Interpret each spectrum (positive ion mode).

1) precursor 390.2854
171.1380	63	C10H19O2+
161.0810	86	C7H13O4+
143.0703	55	C7H11O3+
139.1118	68	C9H15O+
129.0546	58	C6H9O3+
121.1012	25	C9H13+
115.0754	46	C6H11O2+
111.0441	100	C6H7O2+
101.0597	23	C5H9O2+
81.0701	30	C6H9+
Annotation?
Likely formula C20H36O6 ([M+NH4]+, ion C20H40NO6+). Class: Fatty Acyls. (p = 0.98). Retention 10.8 min.

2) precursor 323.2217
291.1955	100	C18H27O3+
263.2006	58	C17H27O2+
245.1901	17	C17H25O+
193.1224	35	C12H17O2+
171.1021	15	C9H15O3+
165.0912	47	C10H13O2+
137.0598	15	C8H9O2+
125.0962	14	C8H13O+
109.1013	13	C8H13+
107.0856	18	C8H11+
Which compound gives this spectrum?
The ion is C19H31O4+. (p = 1.00). Retention 10.8 min.

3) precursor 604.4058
604.4091	22	precursor
277.2160	17	C18H29O2+
263.1640	20	C16H23O3+
233.1903	11	C16H25O+
207.1017	19	C12H15O3+
177.1275	33	C12H17O+
161.0815	10	C7H13O4+
121.0649	13	C8H9O+
117.0547	100	C5H9O3+
87.0442	20	C4H7O2+
Annotation?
Likely formula C31H54O10 ([M+NH4]+, ion C31H58NO10+). (p = 0.97). Retention 10.7 min.

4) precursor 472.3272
472.3300	10	precursor
361.1861	6
343.1753	8	C17H27O7+
277.2160	10	C18H29O2+
233.1901	9	C16H25O+
209.1173	7	C12H17O3+
165.0911	11	C10H13O2+
161.0810	9	C7H13O4+
121.0648	15	C8H9O+
117.0546	100	C5H9O3+
Annotation?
Likely formula C25H42O7 ([M+NH4]+, ion C25H46NO7+). Class: Benzene and substituted derivatives. (p = 0.99). Retention 10.7 min.
Structure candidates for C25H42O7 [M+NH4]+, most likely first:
  21% COC(=O)COCCOCCOCCOCCOc1ccc(C(C)(C)CC(C)(C)C)cc1 (in silico)
  4% CCCCCCCCc1ccc(OCCOCCOCCOCCOCC(=O)OC)cc1
  75% none of these

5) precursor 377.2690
377.2675	45	precursor
345.2430	80	C22H33O3+
327.2319	28	C22H31O2+
261.1849	100	C17H25O2+
219.1382	44	C14H19O2+
191.1431	28	C13H19O+
177.1274	15	C12H17O+
135.0804	13	C9H11O+
107.0855	14	C8H11+
85.0649	17	C5H9O+
What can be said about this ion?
Tentative composition C23H37O4+. (p = 0.84). Retention 10.8 min.

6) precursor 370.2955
227.1279	100	C12H19O4+
209.1172	5
165.0911	61	C10H13O2+
147.0805	5	C10H11O+
139.0754	9	C8H11O2+
133.0860	20
121.0648	81	C8H9O+
93.0699	9	C7H9+
89.0598	34
85.1013	26	C6H13+
Annotation?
Likely formula C21H36O4 ([M+NH4]+, ion C21H40NO4+). Class: Phenol ethers. (p = 0.99). Retention 10.7 min.
Structure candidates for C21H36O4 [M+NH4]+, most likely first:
  29% CCCCCCC(C)(C)c1ccc(OCCOCCOCCO)cc1
  71% none of these

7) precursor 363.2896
363.2893	18	precursor
331.2631	100	C22H35O2+
303.2679	34	C21H35O+
191.1431	5	C13H19O+
133.1017	5	C10H13+
123.0805	5	C8H11O+
119.0856	5	C9H11+
107.0856	5	C8H11+
95.0856	6	C7H11+
89.0598	7
What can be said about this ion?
The ion is C23H39O3+. (p = 1.00). Retention 10.7 min.

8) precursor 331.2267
299.2001	100	C20H27O2+
281.1896	33	C20H25O+
215.1431	38	C15H19O+
173.0961	40	C12H13O+
155.0855	26	C12H11+
145.1011	26	C11H13+
133.1011	26	C10H13+
105.0699	33	C8H9+
95.0855	36	C7H11+
81.0700	32	C6H9+
What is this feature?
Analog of 15-deoxy-PGJ2 (CCCCCC=CC=C1C(=O)C=CC1CC=CCCCC(=O)O); mass difference +14.0157, +CH2. So [M+H]+ of C21H30O3. The link is tentative. Retention 10.7 min.

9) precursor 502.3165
467.2791	10	C29H39O5+
359.2065	4
339.2321	100	C23H31O2+
283.1690	22	C19H23O2+
165.0910	4	C10H13O2+
133.0859	8
129.0546	89	C6H9O3+
121.0648	7	C8H9O+
101.0597	76	C5H9O2+
89.0597	11
Annotation?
Precursor ion composition C29H44NO6+; no structure assigned. Retention 10.7 min.

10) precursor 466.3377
239.2006	28	C15H27O2+
223.1178	34	C9H19O6+
177.1638	5	C13H21+
163.0965	8	C7H15O4+
117.0546	100	C5H9O3+
97.1012	4	C7H13+
95.0855	5	C7H11+
89.0598	6	C4H9O2+
87.0442	5	C4H7O2+
83.0856	5	C6H11+
Identity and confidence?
Likely formula C23H44O8 ([M+NH4]+, ion C23H48NO8+). (p = 0.99). Retention 10.6 min.

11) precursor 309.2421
295.1904	22
277.2156	80	C18H29O2+
277.1796	63
137.0598	100	C8H9O2+
131.0704	48	C6H11O3+
121.1012	20	C9H13+
109.1012	22	C8H13+
107.0856	21	C8H11+
95.0856	26	C7H11+
81.0701	29	C6H9+
Identity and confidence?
The ion is C19H33O3+. (p = 1.00). Retention 10.6 min.

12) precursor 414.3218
414.3161	26
271.1540	97	C14H23O5+
165.0912	56	C10H13O2+
133.0860	34
121.0649	96	C8H9O+
99.0441	100	C5H7O2+
95.0857	21	C7H11+
89.0598	65
85.1012	18	C6H13+
81.0701	17	C6H9+
What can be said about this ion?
The ion is C23H44NO5+. (p = 1.00). Retention 10.8 min.

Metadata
Source given for the study: environmental samples
Instrument: Q Exactive
Study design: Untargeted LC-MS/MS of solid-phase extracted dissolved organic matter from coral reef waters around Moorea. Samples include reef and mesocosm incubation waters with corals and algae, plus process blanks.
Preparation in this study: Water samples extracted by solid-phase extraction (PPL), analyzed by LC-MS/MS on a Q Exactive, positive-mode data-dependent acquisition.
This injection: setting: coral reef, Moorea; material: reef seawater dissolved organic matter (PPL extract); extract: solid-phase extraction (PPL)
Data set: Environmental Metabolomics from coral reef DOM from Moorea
